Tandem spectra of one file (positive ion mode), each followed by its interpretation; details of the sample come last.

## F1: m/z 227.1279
pic 227.1277 / 100 precursor, pic 209.1185 / 4 C12H17O3+ loss of H2O, pic 181.1222 / 18 C11H17O2+ loss of CH2O2, pic 164.1153 / 14
pic 163.1117 / 97 C11H15O+ loss of CH2O2 + H2O, pic 158.0831 / 7, pic 145.1031 / 30, pic 136.1223 / 7
pic 135.1169 / 62 C10H15+ loss of C2H4O4, pic 133.1027 / 5, pic 121.1014 / 19 C9H13+, pic 119.0872 / 11
pic 117.0712 / 3, pic 109.1016 / 18 C8H13+, pic 107.0860 / 24 C8H11+, pic 107.0495 / 11 C7H7O+
pic 105.0715 / 6, pic 99.0452 / 5 C5H7O2+, pic 97.0658 / 3, pic 95.0860 / 27 C7H11+
pic 95.0507 / 7, pic 93.0704 / 24 C7H9+, pic 91.0555 / 5, pic 90.9772 / 9
pic 83.0869 / 9, pic 81.0714 / 13, pic 81.0346 / 5 C5H5O+, pic 79.0549 / 11 C6H7+
Assignment: C12H19O4+; most likely C12H18O4 as [M+H]+. No structure assigned. tR 3.4 min.

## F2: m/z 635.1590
pic 445.1205 / 13, pic 431.0968 / 39 C21H19O10+, pic 413.0862 / 67 C21H17O9+, pic 400.1109 / 14
pic 399.1076 / 51 C21H19O8+, pic 395.0763 / 78 C21H15O8+, pic 382.1001 / 14, pic 381.0960 / 44 C21H17O7+
pic 367.0808 / 31 C20H15O7+, pic 355.0806 / 35 C19H15O7+, pic 341.0652 / 42 C18H13O7+, pic 339.0919 / 42 C12H19O11+
pic 339.0530 / 15, pic 338.0801 / 12 C19H14O6+•, pic 337.0704 / 47 C19H13O6+, pic 329.0652 / 36 C17H13O7+
pic 325.0712 / 18 C18H13O6+, pic 323.0606 / 16 C11H15O11+, pic 315.0555 / 12 C9H15O12+, pic 313.0756 / 23
pic 311.0598 / 10, pic 300.0637 / 11 C16H12O6+•, pic 299.0548 / 100 C16H11O6+, pic 287.0552 / 16 C15H11O6+
pic 129.0547 / 31 C6H9O3+, pic 111.0455 / 12, pic 85.0289 / 19 C4H5O2+, pic 83.0506 / 10
Assignment: C29H31O16+; most likely C29H30O16 as [M+H]+. No structure assigned. tR 3.5 min.

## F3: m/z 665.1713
pic 459.0935 / 25 C22H19O11+, pic 427.1103 / 11 C15H23O14+, pic 414.0894 / 20, pic 413.0870 / 79 C21H17O9+
pic 409.0919 / 28 C22H17O8+, pic 396.0785 / 24, pic 395.0758 / 87 C21H15O8+, pic 381.0975 / 20 C21H17O7+
pic 377.0724 / 11 C14H17O12+, pic 368.0913 / 10 C20H16O7+•, pic 367.0811 / 44 C20H15O7+, pic 353.0723 / 10 C12H17O12+
pic 349.0750 / 11, pic 340.0931 / 9, pic 339.0862 / 30 C19H15O6+, pic 329.0714 / 17 C10H17O12+
pic 327.0551 / 17 C10H15O12+, pic 323.0594 / 10, pic 315.0495 / 42 C16H11O7+, pic 300.0575 / 22
pic 299.0548 / 100 C16H11O6+, pic 287.0602 / 15 C8H15O11+, pic 157.0497 / 52 C7H9O4+, pic 129.0562 / 12
pic 113.0250 / 13, pic 111.0445 / 31 C6H7O2+, pic 85.0298 / 59, pic 83.0498 / 37 C5H7O+
Assignment: C30H33O17+; most likely C30H32O17 as [M+H]+. No structure assigned. tR 3.5 min.

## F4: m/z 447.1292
pic 415.1031 / 8 C21H19O9+ loss of CH4O, pic 413.0924 / 3, pic 398.0939 / 8, pic 397.0917 / 26 C21H17O8+ loss of CH6O2
pic 395.0841 / 4, pic 381.0937 / 4, pic 380.0840 / 27, pic 379.0810 / 100 C21H15O7+ loss of CH8O3
pic 379.0347 / 5, pic 354.0731 / 3, pic 353.0652 / 16 C19H13O7+ loss of C3H10O3, pic 352.0956 / 4
pic 351.0865 / 12 C20H15O6+ loss of C2H8O4, pic 337.0703 / 11 C19H13O6+, pic 329.0699 / 3, pic 325.0763 / 5
pic 323.0604 / 3, pic 315.0553 / 5, pic 314.0785 / 2, pic 313.0760 / 18
pic 313.0377 / 4, pic 300.0626 / 2, pic 299.0547 / 16 C16H11O6+, pic 287.0544 / 23 C15H11O6+
pic 237.1504 / 2, pic 133.0653 / 10 C9H9O+, pic 123.1179 / 3, pic 81.0712 / 3
Assignment: C22H23O10+; most likely C22H22O10 as [M+H]+. No structure assigned. tR 3.5 min.

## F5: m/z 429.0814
pic 429.0818 / 27 precursor, pic 413.0865 / 18, pic 412.0745 / 32, pic 411.0709 / 100 C21H15O9+ loss of H2O
pic 395.0759 / 34, pic 394.0706 / 10 C21H14O8+•, pic 393.0606 / 29 C21H13O8+ loss of 2 H2O, pic 369.0602 / 34 C19H13O8+ loss of C2H4O2
pic 368.0899 / 6, pic 367.0815 / 34 C20H15O7+ loss of CH2O3, pic 365.0648 / 22 C20H13O7+ loss of CH2O2 + H2O, pic 351.0558 / 11
pic 341.0685 / 10, pic 340.0600 / 22, pic 339.0501 / 92 C18H11O7+ loss of C3H6O3, pic 337.0736 / 6
pic 329.0710 / 11, pic 325.0764 / 16, pic 323.0550 / 39 C18H11O6+, pic 314.0777 / 9
pic 313.0699 / 49 C17H13O6+, pic 311.0594 / 17, pic 300.0633 / 6, pic 299.0547 / 67 C16H11O6+
pic 287.0591 / 6, pic 133.0652 / 20 C9H9O+, pic 123.1182 / 9, pic 81.0711 / 11
Assignment: C21H17O10+; most likely C21H16O10 as [M+H]+. No structure assigned. tR 3.5 min.

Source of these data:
Organism or sample type: Zea mays
MS platform: Q-Exactive
Sample: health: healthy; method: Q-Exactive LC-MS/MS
Dataset: 3D-Maize I
Tags: Maize, Metabolomics, LC-MS/MS
Accession: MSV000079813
